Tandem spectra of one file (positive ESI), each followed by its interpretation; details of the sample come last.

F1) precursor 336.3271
79.055:16 = C6H7+ / 81.070:100 = C6H9+ / 83.086:56 = C6H11+ / 93.070:28 = C7H9+ / 95.086:92 = C7H11+ / 97.065:13 = C6H9O+ / 97.102:39 = C7H13+ / 100.076:15 = C5H10NO+ / 105.070:14 = C8H9+ / 107.086:16 = C8H11+ / 109.101:60 = C8H13+ / 111.081:12 = C7H11O+ / 111.117:13 = C8H15+ / 114.092:15 = C6H12NO+ / 119.086:14 = C9H11+ / 121.101:32 = C9H13+ / 123.117:30 = C9H15+ / 128.107:11 = C7H14NO+ / 133.102:22 = C10H13+ / 135.117:34 = C10H15+ / 137.133:14 = C10H17+ / 147.117:18 = C11H15+ / 149.132:17 = C11H17+ / 161.133:17 = C12H17+ / 175.148:13 = C13H19+ / 301.289:47 = C22H37+ / 319.299:60 = C22H39O+ / 336.330:35 = C22H42NO+ (precursor)
Result: Ion C22H42NO+, likely [M+H]+ of C22H41NO; structure open. (p = 0.95). Eluted at 6.5 min.

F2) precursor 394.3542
85.102:10 = C6H13+ / 87.045:8 = C4H7O2+ / 89.060:100 / 104.873:4 / 107.071:8 = C4H11O3+ / 133.086:43 / 151.097:11 = C6H15O4+ / 151.129:3 / 177.113:7 / 195.123:49 = C8H19O5+ / 377.327:14 = C21H45O5+
Result: Ion C21H48NO5+, likely [M+NH4]+ of C21H44O5; structure open. Class: Organooxygen compounds. (p = 0.96). Eluted at 6.5 min.
Structure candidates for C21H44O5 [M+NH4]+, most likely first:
  2-[2-[2-(2-tridecoxyethoxy)ethoxy]ethoxy]ethanol, CCCCCCCCCCCCCOCCOCCOCCOCCO (0.13)
  2-[2-[2-(2-tridecan-7-yloxyethoxy)ethoxy]ethoxy]ethanol, CCCCCCC(CCCCCC)OCCOCCOCCOCCO (0.06)
  CCCCCCCCCCCC(C)OCCOCCOCCOCCO (in silico) (0.04)
  something else (0.77)

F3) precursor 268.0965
81.071:5 = C6H9+ / 83.086:3 / 95.086:7 / 96.089:4 / 97.101:4 / 109.101:4 / 110.105:2 / 117.091:2 / 184.112:6 = C13H14N+ / 212.107:18 = C14H14NO+ / 227.104:2 / 229.977:1 / 268.097:100 = C16H14NO3+ (precursor)
Result: The ion is C16H14NO3+. Class: Coumarins and derivatives. (p = 0.94). Eluted at 6.5 min.

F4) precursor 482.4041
81.070:6 = C6H9+ / 83.086:10 = C6H11+ / 85.077:99 / 85.102:6 = C6H13+ / 87.045:5 = C4H7O2+ / 89.060:100 / 95.086:6 = C7H11+ / 97.102:4 / 104.018:3 / 123.118:4 = C9H15+ / 131.082:9 / 133.086:75 / 177.112:19 / 184.868:3 / 195.124:5 = C8H19O5+ / 283.175:54 = C12H27O7+ / 465.382:5
Result: Ion C25H56NO7+, likely [M+NH4]+ of C25H52O7; structure open. (p = 0.91). Eluted at 6.4 min.
Structure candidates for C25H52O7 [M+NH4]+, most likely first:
  CCCCCCCCCCCCCOCCOCCOCCOCCOCCOCCO (0.30)
  CC(C)CCCCCCCCCCOCCOCCOCCOCCOCCOCCO (0.09)
  something else (0.61)

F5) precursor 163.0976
81.045:36 = C4H5N2+ / 82.053:13 / 95.061:13 = C5H7N2+ / 97.077:21 = C5H9N2+ / 105.034:4 / 120.056:2 / 121.076:6 = C7H9N2+ / 122.072:100 = C6H8N3+ / 123.079:14 = C6H9N3+• / 136.087:45 = C7H10N3+ / 140.082:11 / 146.071:3 / 163.098:95 = C8H11N4+ (precursor)
Result: The ion is C8H11N4+. (p = 1.00). Eluted at 6.4 min.

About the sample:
MS platform: Q Exactive
Preparation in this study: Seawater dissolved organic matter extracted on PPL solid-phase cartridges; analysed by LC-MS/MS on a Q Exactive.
Run type: pooled QC
Dataset: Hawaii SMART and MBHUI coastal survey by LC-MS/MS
Tags: DOM, Hawaii, Non-targeted LC-MS/MS
